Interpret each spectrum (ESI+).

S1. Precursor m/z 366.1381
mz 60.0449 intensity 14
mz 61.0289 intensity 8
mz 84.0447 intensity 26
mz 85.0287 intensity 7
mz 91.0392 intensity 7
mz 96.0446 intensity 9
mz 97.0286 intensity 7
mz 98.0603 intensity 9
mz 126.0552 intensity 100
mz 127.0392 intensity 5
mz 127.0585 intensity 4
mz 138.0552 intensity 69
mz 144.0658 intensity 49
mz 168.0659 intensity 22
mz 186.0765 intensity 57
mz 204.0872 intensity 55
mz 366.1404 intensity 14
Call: Ion formula C14H24NO10+; adduct and structure open. Class: Organooxygen compounds. RT = 0.9 min.
Peaks: 60.0449 C2H6NO+ | 61.0289 C2H5O2+ | 84.0447 C4H6NO+ | 85.0287 C4H5O2+ | 91.0392 C3H7O3+ | 96.0446 C5H6NO+ | 97.0286 C5H5O2+ | 98.0603 C5H8NO+ | 126.0552 C6H8NO2+ | 127.0392 C6H7O3+ | 144.0658 C6H10NO3+ | 168.0659 C8H10NO3+ | 186.0765 C8H12NO4+ | 204.0872 C8H14NO5+ | 366.1404 C14H24NO10+ (precursor)

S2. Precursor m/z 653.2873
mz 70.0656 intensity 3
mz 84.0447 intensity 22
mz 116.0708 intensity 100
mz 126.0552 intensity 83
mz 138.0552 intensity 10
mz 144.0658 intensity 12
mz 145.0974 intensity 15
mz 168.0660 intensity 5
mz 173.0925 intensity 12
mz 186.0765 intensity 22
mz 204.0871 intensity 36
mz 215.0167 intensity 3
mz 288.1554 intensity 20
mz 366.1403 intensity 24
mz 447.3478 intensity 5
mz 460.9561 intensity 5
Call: Ion C26H45N4O15+, likely [M+H]+ of C26H44N4O15; structure open. Class: Polypeptides. RT = 1.3 min.
Peaks: 84.0447 C4H6NO+ | 116.0708 C5H10NO2+ | 126.0552 C6H8NO2+ | 144.0658 C6H10NO3+ | 145.0974 C6H13N2O2+ | 168.0660 C8H10NO3+ | 173.0925 C7H13N2O3+ | 186.0765 C8H12NO4+ | 204.0871 C8H14NO5+ | 288.1554 C12H22N3O5+ | 366.1403 C14H24NO10+
Possible structures for C26H44N4O15 [M+H]+ (probability): CC(=O)NC1C(OC(C)C(N)C(=O)NC(C)C(=O)N2CCCC2C(=O)O)OC(CO)C(O)C1OC1OC(CO)C(O)C(O)C1O (in silico), p=0.18 | something else, p=0.82

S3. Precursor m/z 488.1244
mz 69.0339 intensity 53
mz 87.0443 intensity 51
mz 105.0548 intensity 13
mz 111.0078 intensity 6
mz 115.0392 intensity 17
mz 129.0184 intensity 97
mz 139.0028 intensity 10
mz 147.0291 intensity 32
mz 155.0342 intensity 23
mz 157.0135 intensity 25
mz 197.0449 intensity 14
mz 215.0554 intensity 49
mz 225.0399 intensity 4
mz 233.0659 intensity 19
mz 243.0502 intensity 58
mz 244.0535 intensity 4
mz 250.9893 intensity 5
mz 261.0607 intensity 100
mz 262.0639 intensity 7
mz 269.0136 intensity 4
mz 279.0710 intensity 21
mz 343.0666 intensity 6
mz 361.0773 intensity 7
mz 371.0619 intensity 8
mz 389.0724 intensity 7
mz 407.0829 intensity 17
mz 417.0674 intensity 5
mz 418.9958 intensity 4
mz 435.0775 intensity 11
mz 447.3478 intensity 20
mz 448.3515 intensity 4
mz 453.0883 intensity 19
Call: Ion formula C16H26NO16+; adduct and structure open. Class: Carboxylic acids and derivatives. RT = 1.3 min.
Peaks: 69.0339 C4H5O+ | 87.0443 C4H7O2+ | 105.0548 C4H9O3+ | 111.0078 C5H3O3+ | 115.0392 C5H7O3+ | 129.0184 C5H5O4+ | 147.0291 C5H7O5+ | 155.0342 C7H7O4+ | 157.0135 C6H5O5+ | 197.0449 C9H9O5+ | 215.0554 C9H11O6+ | 225.0399 C10H9O6+ | 233.0659 C9H13O7+ | 243.0502 C10H11O7+ | 250.9893 C3H7O13+ | 261.0607 C10H13O8+ | 279.0710 C10H15O9+ | 343.0666 C14H15O10+ | 361.0773 C14H17O11+ | 371.0619 C15H15O11+ | 389.0724 C15H17O12+ (loss of CH9NO4) | 407.0829 C15H19O13+ (loss of CH7NO3) | 417.0674 C16H17O13+ (loss of H9NO3) | 435.0775 C16H19O14+ (loss of 2 H2O + NH3) | 453.0883 C16H21O15+ (loss of H2O + NH3)

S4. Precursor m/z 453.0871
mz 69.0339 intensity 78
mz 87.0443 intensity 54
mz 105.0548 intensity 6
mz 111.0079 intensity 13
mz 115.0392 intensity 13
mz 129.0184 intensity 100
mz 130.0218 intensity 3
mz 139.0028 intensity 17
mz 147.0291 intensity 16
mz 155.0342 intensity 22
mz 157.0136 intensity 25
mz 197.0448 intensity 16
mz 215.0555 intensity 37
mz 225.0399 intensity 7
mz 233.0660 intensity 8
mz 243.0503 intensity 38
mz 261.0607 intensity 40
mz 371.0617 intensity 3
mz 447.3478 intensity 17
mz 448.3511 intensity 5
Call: Best ion formula, uncertain: C16H21O15+. RT = 1.3 min.
Peaks: 69.0339 C4H5O+ | 87.0443 C4H7O2+ | 105.0548 C4H9O3+ | 111.0079 C5H3O3+ | 115.0392 C5H7O3+ | 129.0184 C5H5O4+ | 147.0291 C5H7O5+ | 155.0342 C7H7O4+ | 157.0136 C6H5O5+ | 197.0448 C9H9O5+ | 215.0555 C9H11O6+ | 225.0399 C10H9O6+ | 233.0660 C9H13O7+ | 243.0503 C10H11O7+ | 261.0607 C10H13O8+

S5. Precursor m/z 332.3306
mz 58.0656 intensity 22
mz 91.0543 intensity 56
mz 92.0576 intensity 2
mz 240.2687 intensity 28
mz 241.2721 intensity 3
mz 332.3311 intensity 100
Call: [M]+ of C23H42N: Benzyl-dimethyl-tetradecylammonium, CCCCCCCCCCCCCC[N+](C)(C)Cc1ccccc1, or an isomer much like it. Class: Benzene and substituted derivatives. RT = 61.2 min.
Peaks: 58.0656 C3H8N+ | 91.0543 C7H7+ | 240.2687 C16H34N+ (loss of C7H8) | 332.3311 C23H42N+ (precursor)
Possible structures for C23H42N [M]+ (probability): Benzyl-dimethyl-tetradecylammonium, CCCCCCCCCCCCCC[N+](C)(C)Cc1ccccc1, p=0.97 | something else, p=0.03

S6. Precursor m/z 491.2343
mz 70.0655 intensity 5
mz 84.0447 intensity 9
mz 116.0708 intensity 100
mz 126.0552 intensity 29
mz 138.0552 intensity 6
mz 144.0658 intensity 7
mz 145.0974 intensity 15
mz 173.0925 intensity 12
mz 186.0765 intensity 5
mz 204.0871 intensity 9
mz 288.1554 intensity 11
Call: Ion C20H35N4O10+, likely [M+H]+ of C20H34N4O10; structure open. Class: Carboxylic acids and derivatives. RT = 1.1 min.
Peaks: 70.0655 C4H8N+ | 84.0447 C4H6NO+ | 116.0708 C5H10NO2+ | 126.0552 C6H8NO2+ | 144.0658 C6H10NO3+ | 145.0974 C6H13N2O2+ | 173.0925 C7H13N2O3+ | 186.0765 C8H12NO4+ | 204.0871 C8H14NO5+ | 288.1554 C12H22N3O5+
Possible structures for C20H34N4O10 [M+H]+ (probability): CC(=O)NC1C(OC(C)C(N)C(=O)NC(C)C(=O)N2CCCC2C(=O)O)OC(CO)C(O)C1O (in silico), p=0.18 | something else, p=0.82

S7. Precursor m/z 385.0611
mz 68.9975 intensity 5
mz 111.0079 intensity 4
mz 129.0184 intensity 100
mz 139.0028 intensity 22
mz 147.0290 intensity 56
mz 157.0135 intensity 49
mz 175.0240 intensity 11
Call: Ion formula C12H17O14+; adduct and structure open. Class: Carboxylic acids and derivatives. RT = 1.0 min.
Peaks: 68.9975 C3HO2+ | 129.0184 C5H5O4+ | 147.0290 C5H7O5+ | 157.0135 C6H5O5+ | 175.0240 C6H7O6+

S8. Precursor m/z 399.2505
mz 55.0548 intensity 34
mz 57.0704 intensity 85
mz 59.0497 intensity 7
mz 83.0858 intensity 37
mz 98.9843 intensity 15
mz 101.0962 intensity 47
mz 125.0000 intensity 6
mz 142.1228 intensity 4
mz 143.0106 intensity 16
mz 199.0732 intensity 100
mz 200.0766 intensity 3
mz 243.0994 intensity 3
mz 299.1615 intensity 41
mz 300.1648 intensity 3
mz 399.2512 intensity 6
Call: [M+H]+ of C18H39O7P: Tri(butoxyethyl)phosphate, CCCCOCCOP(=O)(OCCOCCCC)OCCOCCCC. Class: Organic phosphoric acids and derivatives. RT = 56.3 min.
Peaks: 55.0548 C4H7+ | 57.0704 C4H9+ (*CCCC) | 59.0497 C3H7O+ | 83.0858 C6H11+ | 98.9843 H4O4P+ | 101.0962 C6H13O+ (*CCOCCCC) | 125.0000 C2H6O4P+ | 143.0106 C2H8O5P+ | 199.0732 C6H16O5P+ | 299.1615 C12H28O6P+ (*OP(=O)(OCCOCCCC)OCCOCCCC) | 399.2512 C18H40O7P+ (precursor)
Possible structures for C18H39O7P [M+H]+ (probability): Tri(butoxyethyl)phosphate, CCCCOCCOP(=O)(OCCOCCCC)OCCOCCCC, p=0.97 | something else, p=0.03

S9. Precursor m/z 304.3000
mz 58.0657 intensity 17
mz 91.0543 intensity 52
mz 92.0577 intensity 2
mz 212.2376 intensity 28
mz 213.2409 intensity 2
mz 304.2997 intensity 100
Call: [M]+ of C21H38N: Benzododecinium, CCCCCCCCCCCC[N+](C)(C)Cc1ccccc1, or an isomer much like it. Class: Benzene and substituted derivatives. RT = 57.5 min.
Peaks: 58.0657 C3H8N+ | 91.0543 C7H7+ | 212.2376 C14H30N+ (loss of C7H8) | 304.2997 C21H38N+ (precursor)
Possible structures for C21H38N [M]+ (probability): Benzododecinium, CCCCCCCCCCCC[N+](C)(C)Cc1ccccc1, p=0.97 | something else, p=0.03

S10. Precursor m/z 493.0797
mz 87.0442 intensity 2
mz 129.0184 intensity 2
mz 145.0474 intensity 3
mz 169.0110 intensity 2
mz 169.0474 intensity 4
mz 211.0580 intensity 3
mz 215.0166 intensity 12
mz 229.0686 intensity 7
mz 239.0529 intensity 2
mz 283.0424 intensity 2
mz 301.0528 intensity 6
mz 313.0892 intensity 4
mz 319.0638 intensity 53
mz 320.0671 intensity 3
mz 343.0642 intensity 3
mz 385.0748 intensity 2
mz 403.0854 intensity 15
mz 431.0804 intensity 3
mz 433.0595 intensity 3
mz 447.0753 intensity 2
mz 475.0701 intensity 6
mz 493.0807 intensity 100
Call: Ion C16H22NaO16+, likely [M+Na]+ of C16H22O16; structure open. Class: Carboxylic acids and derivatives. RT = 1.5 min.
Peaks: 145.0474 C4H10NaO4+ | 169.0474 C6H10NaO4+ | 211.0580 C8H12NaO5+ | 215.0166 C6H8NaO7+ | 229.0686 C8H14NaO6+ | 239.0529 C9H12NaO6+ | 301.0528 C10H14NaO9+ | 313.0892 C12H18NaO8+ | 319.0638 C10H16NaO10+ | 343.0642 C12H16NaO10+ | 403.0854 C14H20NaO12+ (loss of C2H2O4) | 431.0804 C15H20NaO13+ (loss of CH2O3) | 433.0595 C14H18NaO14+ (loss of C2H4O2) | 447.0753 C15H20NaO14+ (loss of CH2O2) | 475.0701 C16H20NaO15+ (loss of H2O) | 493.0807 C16H22NaO16+ (precursor)
Possible structures for C16H22O16 [M+Na]+ (probability): O=C(O)CC(O)(CC(=O)OCC(O)C(O)COC(=O)CC(O)(CC(=O)O)C(=O)O)C(=O)O (in silico), p=0.18 | O=C(O)CC(O)(CC(=O)OCC(O)C(CO)OC(=O)CC(O)(CC(=O)O)C(=O)O)C(=O)O (in silico), p=0.03 | something else, p=0.79

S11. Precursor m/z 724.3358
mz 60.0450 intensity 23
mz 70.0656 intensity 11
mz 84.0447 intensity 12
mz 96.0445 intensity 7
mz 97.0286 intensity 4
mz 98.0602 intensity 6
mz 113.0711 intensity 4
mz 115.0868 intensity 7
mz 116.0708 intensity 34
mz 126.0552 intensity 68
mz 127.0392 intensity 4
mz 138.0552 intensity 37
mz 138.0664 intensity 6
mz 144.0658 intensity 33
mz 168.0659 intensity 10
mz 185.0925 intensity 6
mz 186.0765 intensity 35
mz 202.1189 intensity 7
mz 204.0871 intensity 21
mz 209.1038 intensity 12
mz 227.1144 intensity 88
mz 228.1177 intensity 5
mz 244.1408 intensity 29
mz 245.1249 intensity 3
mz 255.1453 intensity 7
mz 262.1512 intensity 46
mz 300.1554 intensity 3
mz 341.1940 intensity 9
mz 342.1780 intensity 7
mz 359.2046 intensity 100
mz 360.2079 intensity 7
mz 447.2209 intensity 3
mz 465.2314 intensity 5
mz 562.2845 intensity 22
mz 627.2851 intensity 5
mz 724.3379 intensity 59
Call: Ion C28H50N7O15+, likely [M+H]+ of C28H49N7O15; structure open. RT = 0.9 min.
Peaks: 60.0450 C2H6NO+ | 70.0656 C4H8N+ | 84.0447 C4H6NO+ | 96.0445 C5H6NO+ | 97.0286 C5H5O2+ | 98.0602 C5H8NO+ | 115.0868 C5H11N2O+ | 116.0708 C5H10NO2+ | 126.0552 C6H8NO2+ | 144.0658 C6H10NO3+ | 168.0659 C8H10NO3+ | 185.0925 C8H13N2O3+ | 186.0765 C8H12NO4+ | 202.1189 C8H16N3O3+ | 204.0871 C8H14NO5+ | 209.1038 C9H13N4O2+ | 227.1144 C9H15N4O3+ | 244.1408 C9H18N5O3+ | 255.1453 C11H19N4O3+ | 262.1512 C9H20N5O4+ | 341.1940 C14H25N6O4+ | 342.1780 C14H24N5O5+ | 359.2046 C14H27N6O5+ | 465.2314 C17H33N6O9+ | 562.2845 C22H40N7O10+ | 627.2851 C23H43N6O14+ (loss of C5H7NO) | 724.3379 C28H50N7O15+ (precursor)

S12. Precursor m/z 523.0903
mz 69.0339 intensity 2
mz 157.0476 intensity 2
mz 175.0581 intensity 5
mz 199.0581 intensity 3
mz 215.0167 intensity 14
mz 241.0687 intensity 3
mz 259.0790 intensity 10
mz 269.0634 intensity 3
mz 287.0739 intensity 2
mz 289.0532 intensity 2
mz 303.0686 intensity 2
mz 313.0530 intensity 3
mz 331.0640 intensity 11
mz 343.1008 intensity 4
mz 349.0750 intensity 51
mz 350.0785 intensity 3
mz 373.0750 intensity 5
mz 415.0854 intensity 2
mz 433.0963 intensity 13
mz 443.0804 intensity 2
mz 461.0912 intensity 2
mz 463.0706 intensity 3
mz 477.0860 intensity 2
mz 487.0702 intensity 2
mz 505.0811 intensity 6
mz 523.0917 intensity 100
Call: Ion C23H23O12S+; neutral C23H22O12S, RDBE 13; structure open. RT = 1.3 min.
Peaks: 175.0581 C11H11S+ | 199.0581 C13H11S+ | 215.0167 C12H7O2S+ | 241.0687 C15H13OS+ | 259.0790 C15H15O2S+ | 269.0634 C16H13O2S+ | 313.0530 C17H13O4S+ | 331.0640 C17H15O5S+ | 343.1008 C19H19O4S+ | 349.0750 C17H17O6S+ | 373.0750 C19H17O6S+ | 415.0854 C21H19O7S+ | 433.0963 C21H21O8S+ (loss of C2H2O4) | 463.0706 C21H19O10S+ (loss of C2H4O2) | 505.0811 C23H21O11S+ (loss of H2O) | 523.0917 C23H23O12S+ (precursor)

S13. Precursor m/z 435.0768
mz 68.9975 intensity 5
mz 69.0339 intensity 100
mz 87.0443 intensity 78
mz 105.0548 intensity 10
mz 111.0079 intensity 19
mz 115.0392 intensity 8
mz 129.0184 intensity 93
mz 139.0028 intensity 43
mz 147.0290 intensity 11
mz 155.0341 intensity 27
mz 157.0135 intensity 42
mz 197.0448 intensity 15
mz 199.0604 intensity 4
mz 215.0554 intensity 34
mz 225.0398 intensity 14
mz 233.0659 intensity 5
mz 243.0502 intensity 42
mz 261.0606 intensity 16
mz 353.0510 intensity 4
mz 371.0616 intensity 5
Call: Best ion formula, uncertain: C16H19O14+. Class: Carboxylic acids and derivatives. RT = 1.4 min.
Peaks: 68.9975 C3HO2+ | 69.0339 C4H5O+ | 87.0443 C4H7O2+ | 105.0548 C4H9O3+ | 111.0079 C5H3O3+ | 115.0392 C5H7O3+ | 129.0184 C5H5O4+ | 147.0290 C5H7O5+ | 155.0341 C7H7O4+ | 157.0135 C6H5O5+ | 197.0448 C9H9O5+ | 199.0604 C9H11O5+ | 215.0554 C9H11O6+ | 225.0398 C10H9O6+ | 233.0659 C9H13O7+ | 243.0502 C10H11O7+ | 261.0606 C10H13O8+ | 371.0616 C15H15O11+ (loss of CH2O2 + H2O)

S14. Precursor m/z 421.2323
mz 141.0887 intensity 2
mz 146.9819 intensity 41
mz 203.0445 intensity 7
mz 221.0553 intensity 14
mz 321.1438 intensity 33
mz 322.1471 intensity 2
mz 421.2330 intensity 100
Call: Ion C18H39NaO7P+, likely [M+Na]+ of C18H39O7P; structure open. Class: Organic phosphoric acids and derivatives. RT = 56.2 min.
Peaks: 141.0887 C6H14NaO2+ | 146.9819 C2H5NaO4P+ | 203.0445 C6H13NaO4P+ | 221.0553 C6H15NaO5P+ | 321.1438 C12H27NaO6P+ | 421.2330 C18H39NaO7P+ (precursor)
Possible structures for C18H39O7P [M+Na]+ (probability): Tri(butoxyethyl)phosphate, CCCCOCCOP(=O)(OCCOCCCC)OCCOCCCC, p=0.17 | something else, p=0.83

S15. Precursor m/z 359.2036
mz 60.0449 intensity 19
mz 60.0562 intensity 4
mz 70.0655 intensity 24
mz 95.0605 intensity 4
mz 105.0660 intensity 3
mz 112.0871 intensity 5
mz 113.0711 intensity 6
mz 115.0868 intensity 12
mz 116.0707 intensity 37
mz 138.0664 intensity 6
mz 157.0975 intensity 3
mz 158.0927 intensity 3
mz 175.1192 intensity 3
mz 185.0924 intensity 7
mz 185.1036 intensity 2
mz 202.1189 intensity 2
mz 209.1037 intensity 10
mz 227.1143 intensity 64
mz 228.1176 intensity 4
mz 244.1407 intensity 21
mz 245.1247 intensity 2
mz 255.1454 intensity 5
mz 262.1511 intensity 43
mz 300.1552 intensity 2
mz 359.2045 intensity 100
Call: Ion C14H27N6O5+, likely [M+H]+ of C14H26N6O5; structure open. Class: Polypeptides. RT = 0.9 min.
Peaks: 60.0449 C2H6NO+ | 70.0655 C4H8N+ | 95.0605 C5H7N2+ | 105.0660 C3H9N2O2+ | 112.0871 C5H10N3+ | 113.0711 C5H9N2O+ | 115.0868 C5H11N2O+ | 116.0707 C5H10NO2+ | 157.0975 C7H13N2O2+ | 158.0927 C6H12N3O2+ | 175.1192 C6H15N4O2+ | 185.0924 C8H13N2O3+ | 209.1037 C9H13N4O2+ | 227.1143 C9H15N4O3+ | 244.1407 C9H18N5O3+ | 255.1454 C11H19N4O3+ | 262.1511 C9H20N5O4+ (loss of C5H7NO) | 359.2045 C14H27N6O5+ (precursor)
Possible structures for C14H26N6O5 [M+H]+ (probability): Ser-Arg-Pro, NC(N)=NCCCC(NC(=O)C(N)CO)C(=O)N1CCCC1C(=O)O, p=0.48 | something else, p=0.52

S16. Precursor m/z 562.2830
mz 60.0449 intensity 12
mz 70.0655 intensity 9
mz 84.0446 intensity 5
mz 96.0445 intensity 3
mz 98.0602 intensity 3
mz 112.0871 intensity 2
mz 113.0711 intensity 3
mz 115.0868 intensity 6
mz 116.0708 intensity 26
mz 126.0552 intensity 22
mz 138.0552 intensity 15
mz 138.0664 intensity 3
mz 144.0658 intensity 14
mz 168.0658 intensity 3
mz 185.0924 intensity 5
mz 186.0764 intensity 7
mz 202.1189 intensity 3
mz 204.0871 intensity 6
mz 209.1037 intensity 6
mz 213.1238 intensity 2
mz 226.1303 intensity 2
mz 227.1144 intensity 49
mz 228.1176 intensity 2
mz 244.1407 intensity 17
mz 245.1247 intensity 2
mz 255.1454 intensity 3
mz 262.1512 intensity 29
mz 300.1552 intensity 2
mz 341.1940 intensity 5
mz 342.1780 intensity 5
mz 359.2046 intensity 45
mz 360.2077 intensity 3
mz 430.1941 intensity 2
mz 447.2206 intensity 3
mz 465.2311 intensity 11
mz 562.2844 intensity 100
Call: Ion C22H40N7O10+, likely [M+H]+ of C22H39N7O10; structure open. RT = 1.0 min.
Peaks: 60.0449 C2H6NO+ | 70.0655 C4H8N+ | 84.0446 C4H6NO+ | 96.0445 C5H6NO+ | 98.0602 C5H8NO+ | 113.0711 C5H9N2O+ | 115.0868 C5H11N2O+ | 116.0708 C5H10NO2+ | 126.0552 C6H8NO2+ | 144.0658 C6H10NO3+ | 168.0658 C8H10NO3+ | 185.0924 C8H13N2O3+ | 186.0764 C8H12NO4+ | 202.1189 C8H16N3O3+ | 204.0871 C8H14NO5+ | 209.1037 C9H13N4O2+ | 213.1238 C10H17N2O3+ | 226.1303 C9H16N5O2+ | 227.1144 C9H15N4O3+ | 244.1407 C9H18N5O3+ | 245.1247 C9H17N4O4+ | 255.1454 C11H19N4O3+ | 262.1512 C9H20N5O4+ | 341.1940 C14H25N6O4+ | 342.1780 C14H24N5O5+ | 359.2046 C14H27N6O5+ | 430.1941 C17H28N5O8+ | 447.2206 C17H31N6O8+ | 465.2311 C17H33N6O9+ (loss of C5H7NO) | 562.2844 C22H40N7O10+ (precursor)
Possible structures for C22H39N7O10 [M+H]+ (probability): CC(=O)NC1C(OCC(N)C(=O)NC(CCCNC(=N)N)C(=O)N2CCCC2C(=O)O)OC(CO)C(O)C1O (in silico), p=0.18 | something else, p=0.82

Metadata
Source: Micrurus alleni
Mass spectrometer: Q Exactive
Preparation in this study: Venom analysed by top-down LC-MS/MS on a Q Exactive, either native or after disulfide reduction.
Material: venom
Treatment: native (no reduction)
Study: Micrurus Top-down Venom Proteomics
